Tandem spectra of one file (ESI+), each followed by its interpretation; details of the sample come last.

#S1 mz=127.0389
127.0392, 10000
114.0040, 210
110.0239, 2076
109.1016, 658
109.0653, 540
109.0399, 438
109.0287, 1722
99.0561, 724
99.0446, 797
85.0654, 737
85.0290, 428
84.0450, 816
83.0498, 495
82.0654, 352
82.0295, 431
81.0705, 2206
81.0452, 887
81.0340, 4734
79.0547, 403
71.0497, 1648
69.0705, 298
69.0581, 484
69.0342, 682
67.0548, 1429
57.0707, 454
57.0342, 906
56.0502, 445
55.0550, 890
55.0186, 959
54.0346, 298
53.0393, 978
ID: Composition C6H7O3+; not identified further. Retention time: 3 s.
Assigned peaks: 53.0393 C4H5+ (C2H2O3 lost) | 55.0186 C3H3O+ (C3H4O2 lost) | 55.0550 C4H7+ (C2O3 lost) | 57.0342 C3H5O+ (C3H2O2 lost) | 69.0342 C4H5O+ (C2H2O2 lost) | 71.0497 C4H7O+ (C2O2 lost) | 81.0340 C5H5O+ (CH2O2 lost) | 83.0498 C5H7O+ (CO2 lost) | 85.0290 C4H5O2+ (C2H2O lost) | 99.0446 C5H7O2+ (CO lost) | 109.0287 C6H5O2+ (H2O lost) | 127.0392 C6H7O3+ (precursor)

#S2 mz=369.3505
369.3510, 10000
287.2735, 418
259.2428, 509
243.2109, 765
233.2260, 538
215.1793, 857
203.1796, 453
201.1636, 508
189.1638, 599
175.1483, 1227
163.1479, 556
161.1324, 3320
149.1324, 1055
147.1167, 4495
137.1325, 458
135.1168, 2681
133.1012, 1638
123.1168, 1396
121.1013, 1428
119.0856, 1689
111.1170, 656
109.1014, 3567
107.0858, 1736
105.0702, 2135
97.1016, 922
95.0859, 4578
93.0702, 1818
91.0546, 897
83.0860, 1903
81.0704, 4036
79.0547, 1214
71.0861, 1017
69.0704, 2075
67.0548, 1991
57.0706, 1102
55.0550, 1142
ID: Composition C27H45+; not identified further. Likely class: Steroids and steroid derivatives. Retention time: 11 s.
Assigned peaks: 55.0550 C4H7+ | 57.0706 C4H9+ | 67.0548 C5H7+ | 69.0704 C5H9+ | 71.0861 C5H11+ | 79.0547 C6H7+ | 81.0704 C6H9+ | 83.0860 C6H11+ | 91.0546 C7H7+ | 93.0702 C7H9+ | 95.0859 C7H11+ | 97.1016 C7H13+ | 105.0702 C8H9+ | 107.0858 C8H11+ | 109.1014 C8H13+ | 111.1170 C8H15+ | 119.0856 C9H11+ | 121.1013 C9H13+ | 123.1168 C9H15+ | 133.1012 C10H13+ | 135.1168 C10H15+ | 137.1325 C10H17+ | 147.1167 C11H15+ | 149.1324 C11H17+ | 161.1324 C12H17+ | 163.1479 C12H19+ | 175.1483 C13H19+ (C14H26 lost) | 189.1638 C14H21+ (C13H24 lost) | 201.1636 C15H21+ (C12H24 lost) | 203.1796 C15H23+ (C12H22 lost) | 215.1793 C16H23+ (C11H22 lost) | 233.2260 C17H29+ (C10H16 lost) | 243.2109 C18H27+ (C9H18 lost) | 259.2428 C19H31+ (C8H14 lost) | 287.2735 C21H35+ (C6H10 lost) | 369.3510 C27H45+ (precursor)

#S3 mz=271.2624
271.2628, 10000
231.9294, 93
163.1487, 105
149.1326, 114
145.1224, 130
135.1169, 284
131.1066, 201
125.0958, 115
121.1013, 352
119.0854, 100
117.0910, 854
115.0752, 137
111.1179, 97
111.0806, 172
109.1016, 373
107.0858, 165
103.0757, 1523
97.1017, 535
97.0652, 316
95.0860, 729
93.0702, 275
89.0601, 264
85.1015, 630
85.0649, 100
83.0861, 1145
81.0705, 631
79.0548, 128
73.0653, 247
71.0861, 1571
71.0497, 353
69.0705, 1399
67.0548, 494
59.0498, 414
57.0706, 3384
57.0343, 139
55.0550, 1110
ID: C17H35O2+; most likely C17H34O2 as [M+H]+. No structure assigned. Likely class: Fatty Acyls. Retention time: 12 s.
Assigned peaks: 55.0550 C4H7+ | 57.0343 C3H5O+ | 57.0706 C4H9+ | 59.0498 C3H7O+ | 67.0548 C5H7+ | 69.0705 C5H9+ | 71.0497 C4H7O+ | 71.0861 C5H11+ | 73.0653 C4H9O+ (C13H26O lost) | 81.0705 C6H9+ (C11H26O2 lost) | 83.0861 C6H11+ (C11H24O2 lost) | 85.1015 C6H13+ (C11H22O2 lost) | 93.0702 C7H9+ (C10H26O2 lost) | 95.0860 C7H11+ (C10H24O2 lost) | 97.0652 C6H9O+ (C11H26O lost) | 97.1017 C7H13+ (C10H22O2 lost) | 103.0757 C5H11O2+ (C12H24 lost) | 107.0858 C8H11+ (C9H24O2 lost) | 109.1016 C8H13+ (C9H22O2 lost) | 111.0806 C7H11O+ (C10H24O lost) | 115.0752 C6H11O2+ (C11H24 lost) | 117.0910 C6H13O2+ (C11H22 lost) | 121.1013 C9H13+ (C8H22O2 lost) | 131.1066 C7H15O2+ (C10H20 lost) | 135.1169 C10H15+ (C7H20O2 lost) | 271.2628 C17H35O2+ (precursor)
Ranked candidates for C17H34O2 [M+H]+: Methyl hexadecanoate, CCCCCCCCCCCCCCCC(=O)OC: 38% | other: 62%

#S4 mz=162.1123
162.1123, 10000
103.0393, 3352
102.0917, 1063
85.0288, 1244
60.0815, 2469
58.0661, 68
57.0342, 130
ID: Composition C7H16NO3+; not identified further. Retention time: 15 s.
Assigned peaks: 60.0815 C3H10N+ (C4H6O3 lost) | 85.0288 C4H5O2+ (C3H11NO lost) | 102.0917 C5H12NO+ (C2H4O2 lost) | 103.0393 C4H7O3+ (C3H9N lost) | 162.1123 C7H16NO3+ (precursor)

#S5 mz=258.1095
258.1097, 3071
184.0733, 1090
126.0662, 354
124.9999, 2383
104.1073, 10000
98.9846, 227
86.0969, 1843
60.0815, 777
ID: Unknown. Retention time: 19 s.

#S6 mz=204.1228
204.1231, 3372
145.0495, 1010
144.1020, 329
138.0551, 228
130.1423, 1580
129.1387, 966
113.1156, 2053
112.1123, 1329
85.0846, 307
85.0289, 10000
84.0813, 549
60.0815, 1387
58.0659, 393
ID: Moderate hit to Acetylcarnitine, O(C(C)=O)C(CC(=O)[O-])C[N+](C)(C)C; C9H17NO4 as [M+H]+. The formula is firmer than the structure. Retention time: 19 s.
Assigned peaks: 58.0659 C3H8N+ (C6H10O4 lost) | 60.0815 C3H10N+ (C6H8O4 lost) | 84.0813 C5H10N+ (C4H8O4 lost) | 85.0289 C4H5O2+ (C5H13NO2 lost) | 144.1020 C7H14NO2+ (C2H4O2 lost) | 145.0495 C6H9O4+ (C3H9N lost) | 204.1231 C9H18NO4+ (precursor)

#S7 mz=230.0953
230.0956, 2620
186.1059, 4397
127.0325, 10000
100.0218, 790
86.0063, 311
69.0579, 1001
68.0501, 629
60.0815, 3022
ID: Putatively Ergothioneine (C9H15N3O2S, [M+H]+): C[N+](C)(C)C(Cc1c[nH]c(=S)[nH]1)C(=O)[O-]. Compound class: Organic acids and derivatives > Carboxylic acids and derivatives. Retention time: 20 s.
Assigned peaks: 60.0815 C3H10N+ protonated trimethylamine | 68.0501 C4H6N+ (C5H10N2O2S lost) | 86.0063 C3H4NS+ (C6H12N2O2 lost) | 100.0218 C4H6NS+ (C5H10N2O2 lost) | 127.0325 C5H7N2S+ (C4H9NO2 lost) | 186.1059 C8H16N3S+ (CO2 lost) | 230.0956 C9H16N3O2S+ (precursor)

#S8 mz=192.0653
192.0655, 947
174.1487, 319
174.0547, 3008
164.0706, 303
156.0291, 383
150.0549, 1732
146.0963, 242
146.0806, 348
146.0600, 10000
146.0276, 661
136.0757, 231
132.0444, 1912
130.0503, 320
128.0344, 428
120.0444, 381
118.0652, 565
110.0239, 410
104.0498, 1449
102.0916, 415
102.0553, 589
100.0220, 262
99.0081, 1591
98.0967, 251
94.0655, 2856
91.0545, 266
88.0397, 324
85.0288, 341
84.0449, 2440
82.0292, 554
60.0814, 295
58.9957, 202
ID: C10H10NO3+; most likely C10H9NO3 as [M+H]+. No structure assigned. Retention time: 25 s.
Assigned peaks: 82.0292 C4H4NO+ (C6H6O2 lost) | 84.0449 C4H6NO+ (C6H4O2 lost) | 94.0655 C6H8N+ (C4H2O3 lost) | 99.0081 C4H3O3+ (C6H7N lost) | 104.0498 C7H6N+ (C3H4O3 lost) | 110.0239 C5H4NO2+ (C5H6O lost) | 118.0652 C8H8N+ (C2H2O3 lost) | 128.0344 C5H6NO3+ (C5H4 lost) | 132.0444 C8H6NO+ (C2H4O2 lost) | 146.0600 C9H8NO+ (CH2O2 lost) | 150.0549 C8H8NO2+ (C2H2O lost) | 174.0547 C10H8NO2+ (H2O lost) | 192.0655 C10H10NO3+ (precursor)

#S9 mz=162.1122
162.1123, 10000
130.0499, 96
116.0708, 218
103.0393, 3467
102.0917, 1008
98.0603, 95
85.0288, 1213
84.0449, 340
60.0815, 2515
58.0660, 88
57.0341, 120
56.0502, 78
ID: Composition C7H16NO3+; not identified further. Likely class: Organonitrogen compounds. Retention time: 26 s.
Assigned peaks: 60.0815 C3H10N+ (C4H6O3 lost) | 84.0449 C4H6NO+ (C3H10O2 lost) | 85.0288 C4H5O2+ (C3H11NO lost) | 102.0917 C5H12NO+ (C2H4O2 lost) | 103.0393 C4H7O3+ (C3H9N lost) | 116.0708 C5H10NO2+ (C2H6O lost) | 162.1123 C7H16NO3+ (precursor)

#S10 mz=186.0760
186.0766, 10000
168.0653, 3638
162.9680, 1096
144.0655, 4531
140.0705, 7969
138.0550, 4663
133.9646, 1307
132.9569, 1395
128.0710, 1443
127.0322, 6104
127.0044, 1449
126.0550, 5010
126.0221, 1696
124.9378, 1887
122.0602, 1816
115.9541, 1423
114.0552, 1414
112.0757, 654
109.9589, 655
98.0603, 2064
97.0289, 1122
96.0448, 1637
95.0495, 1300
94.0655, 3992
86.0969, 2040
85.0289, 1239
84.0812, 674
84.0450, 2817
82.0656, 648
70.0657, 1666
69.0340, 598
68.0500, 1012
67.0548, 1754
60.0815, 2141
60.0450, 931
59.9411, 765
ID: Composition C8H12NO4+; not identified further. Retention time: 26 s.
Assigned peaks: 60.0450 C2H6NO+ (C6H6O3 lost) | 67.0548 C5H7+ (C3H5NO4 lost) | 68.0500 C4H6N+ (C4H6O4 lost) | 69.0340 C4H5O+ (C4H7NO3 lost) | 70.0657 C4H8N+ (C4H4O4 lost) | 82.0656 C5H8N+ (C3H4O4 lost) | 84.0450 C4H6NO+ (C4H6O3 lost) | 84.0812 C5H10N+ (C3H2O4 lost) | 85.0289 C4H5O2+ (C4H7NO2 lost) | 86.0969 C5H12N+ (C3O4 lost) | 94.0655 C6H8N+ (C2H4O4 lost) | 95.0495 C6H7O+ (C2H5NO3 lost) | 96.0448 C5H6NO+ (C3H6O3 lost) | 97.0289 C5H5O2+ (C3H7NO2 lost) | 98.0603 C5H8NO+ (C3H4O3 lost) | 112.0757 C6H10NO+ (C2H2O3 lost) | 114.0552 C5H8NO2+ (C3H4O2 lost) | 122.0602 C7H8NO+ (CH2O2 + H2O lost) | 126.0550 C6H8NO2+ (C2H4O2 lost) | 128.0710 C6H10NO2+ (C2H2O2 lost) | 138.0550 C7H8NO2+ (CH4O2 lost) | 140.0705 C7H10NO2+ (CH2O2 lost) | 144.0655 C6H10NO3+ (C2H2O lost) | 168.0653 C8H10NO3+ (H2O lost) | 186.0766 C8H12NO4+ (precursor)

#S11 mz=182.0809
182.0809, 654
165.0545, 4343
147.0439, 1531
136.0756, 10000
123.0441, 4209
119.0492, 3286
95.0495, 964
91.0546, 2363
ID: Composition C9H12NO3+; not identified further. Likely class: Carboxylic acids and derivatives. Retention time: 29 s.
Assigned peaks: 91.0546 C7H7+ (C2H5NO3 lost) | 95.0495 C6H7O+ (C3H5NO2 lost) | 119.0492 C8H7O+ (CH5NO2 lost) | 123.0441 C7H7O2+ (C2H5NO lost) | 136.0756 C8H10NO+ (CH2O2 lost) | 147.0439 C9H7O2+ (H2O + NH3 lost) | 165.0545 C9H9O3+ (NH3 lost) | 182.0809 C9H12NO3+ (precursor)

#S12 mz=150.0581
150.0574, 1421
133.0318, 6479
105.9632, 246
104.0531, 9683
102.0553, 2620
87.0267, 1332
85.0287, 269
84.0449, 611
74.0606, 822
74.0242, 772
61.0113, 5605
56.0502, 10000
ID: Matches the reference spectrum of Methionine. Formula C5H11NO2S, ion [M+H]+, structure CSCCC(N)C(=O)O. Regioisomers cannot be ruled out by MS2. Retention time: 29 s.
Assigned peaks: 56.0502 C3H6N+ (C2H6O2S lost) | 61.0113 C2H5S+ (C3H7NO2 lost) | 74.0242 C2H4NO2+ (C3H8S lost) | 74.0606 C3H8NO+ (C2H4OS lost) | 84.0449 C4H6NO+ (CH6OS lost) | 85.0287 C4H5O2+ (CH7NS lost) | 87.0267 C4H7S+ (CH5NO2 lost) | 102.0553 C4H8NO2+ (CH4S lost) | 104.0531 C4H10NS+ (CH2O2 lost) | 133.0318 C5H9O2S+ (NH3 lost) | 150.0574 C5H12NO2S+ (precursor)

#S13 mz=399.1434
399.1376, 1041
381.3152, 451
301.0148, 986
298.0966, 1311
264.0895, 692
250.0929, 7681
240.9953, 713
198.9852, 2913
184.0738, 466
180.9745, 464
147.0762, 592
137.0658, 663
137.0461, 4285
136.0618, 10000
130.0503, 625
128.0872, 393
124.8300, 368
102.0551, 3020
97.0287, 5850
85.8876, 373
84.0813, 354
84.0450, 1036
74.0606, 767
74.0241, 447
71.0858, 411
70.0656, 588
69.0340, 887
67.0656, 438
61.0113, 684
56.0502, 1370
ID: Tentative: S-adenosyl-L-methionine (C15H23N6O5S, [M]+), C[S+](CCC(N)C(=O)O)CC1OC(n2cnc3c(N)ncnc32)C(O)C1O, or a close isomer. Belongs to Nucleosides, nucleotides, and analogues / 5-deoxyribonucleosides. Retention time: 31 s.
Assigned peaks: 56.0502 C3H6N+ | 61.0113 C2H5S+ | 69.0340 C4H5O+ | 74.0241 C2H4NO2+ | 74.0606 C3H8NO+ | 84.0450 C4H6NO+ | 97.0287 C5H5O2+ | 102.0551 C4H8NO2+ | 250.0929 C10H12N5O3+ (C5H11NO2S lost) | 298.0966 C11H16N5O3S+ (C4H7NO2 lost)

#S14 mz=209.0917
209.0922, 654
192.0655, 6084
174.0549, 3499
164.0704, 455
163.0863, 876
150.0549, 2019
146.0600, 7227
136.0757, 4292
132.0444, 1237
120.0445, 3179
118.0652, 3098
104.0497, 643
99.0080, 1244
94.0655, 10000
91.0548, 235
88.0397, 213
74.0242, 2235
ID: Putatively Kynurenine (C10H12N2O3, [M+H]+): Nc1ccccc1C(=O)CC(N)C(=O)O Regioisomers cannot be ruled out by MS2. Belongs to Organic oxygen compounds / Organooxygen compounds. Retention time: 31 s.
Assigned peaks: 74.0242 C2H4NO2+ (C8H9NO lost) | 88.0397 C3H6NO2+ (C7H7NO lost) | 94.0655 C6H8N+ (*c1ccccc1N) | 99.0080 C4H3O3+ (C6H10N2 lost) | 104.0497 C7H6N+ (C3H7NO3 lost) | 118.0652 C8H8N+ (C2H5NO3 lost) | 120.0445 C7H6NO+ (*C(=O)c1ccccc1N) | 132.0444 C8H6NO+ (C2H7NO2 lost) | 136.0757 C8H10NO+ (*CC(=O)c1ccccc1N) | 146.0600 C9H8NO+ (CH5NO2 lost) | 150.0549 C8H8NO2+ (C2H5NO lost) | 163.0863 C9H11N2O+ (CH2O2 lost) | 164.0704 C9H10NO2+ (CH3NO lost) | 174.0549 C10H8NO2+ (H2O + NH3 lost) | 192.0655 C10H10NO3+ (NH3 lost) | 209.0922 C10H13N2O3+ (precursor)

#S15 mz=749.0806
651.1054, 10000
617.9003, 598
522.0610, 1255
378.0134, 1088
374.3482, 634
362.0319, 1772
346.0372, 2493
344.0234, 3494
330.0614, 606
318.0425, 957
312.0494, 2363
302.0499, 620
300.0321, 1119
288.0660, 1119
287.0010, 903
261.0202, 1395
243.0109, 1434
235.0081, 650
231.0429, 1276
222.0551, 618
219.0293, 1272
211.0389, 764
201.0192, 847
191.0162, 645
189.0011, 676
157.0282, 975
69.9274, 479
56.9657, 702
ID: No annotation. Retention time: 34 s.

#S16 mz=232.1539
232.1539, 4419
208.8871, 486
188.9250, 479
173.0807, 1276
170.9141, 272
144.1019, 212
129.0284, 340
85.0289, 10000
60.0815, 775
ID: Fragments are those of a acylcarnitine. Mass fits CAR 4:0, C11H21NO4, as [M+H]+. The spectrum gives chain length, not branching or attachment site. Retention time: 35 s.
Assigned peaks: 60.0815 C3H10N+ (C8H12O4 lost) | 85.0289 C4H5O2+ (C7H17NO2 lost) | 173.0807 C8H13O4+ (C3H9N lost) | 232.1539 C11H22NO4+ (precursor)

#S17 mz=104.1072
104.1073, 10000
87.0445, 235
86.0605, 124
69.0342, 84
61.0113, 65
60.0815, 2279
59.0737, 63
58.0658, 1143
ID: C5H14NO, seen as [M]+; assigned to Choline, C[N+](C)(C)CCO. Retention time: 36 s.
Assigned peaks: 58.0658 C3H8N+ dimethyliminium | 60.0815 C3H10N+ protonated trimethylamine | 104.1073 C5H14NO+ (precursor)
Ranked candidates for C5H14NO [M]+: Choline, C[N+](C)(C)CCO: 93% | other: 7%

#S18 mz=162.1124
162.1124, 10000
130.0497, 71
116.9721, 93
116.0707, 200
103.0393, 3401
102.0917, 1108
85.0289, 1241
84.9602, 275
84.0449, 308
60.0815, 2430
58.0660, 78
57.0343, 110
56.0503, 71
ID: Composition C7H16NO3+; not identified further. Retention time: 37 s.
Assigned peaks: 60.0815 C3H10N+ (C4H6O3 lost) | 84.0449 C4H6NO+ (C3H10O2 lost) | 85.0289 C4H5O2+ (C3H11NO lost) | 102.0917 C5H12NO+ (C2H4O2 lost) | 103.0393 C4H7O3+ (C3H9N lost) | 116.0707 C5H10NO2+ (C2H6O lost) | 162.1124 C7H16NO3+ (precursor)

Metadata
Organism: Golden Syrian hamster
Mass spectrometer: Q Exactive Plus
Run details: treatment: antibiotics; health: infected with Leishmania donovani; material: liver; method: C8 column, positive mode, Q Exactive Plus
Title: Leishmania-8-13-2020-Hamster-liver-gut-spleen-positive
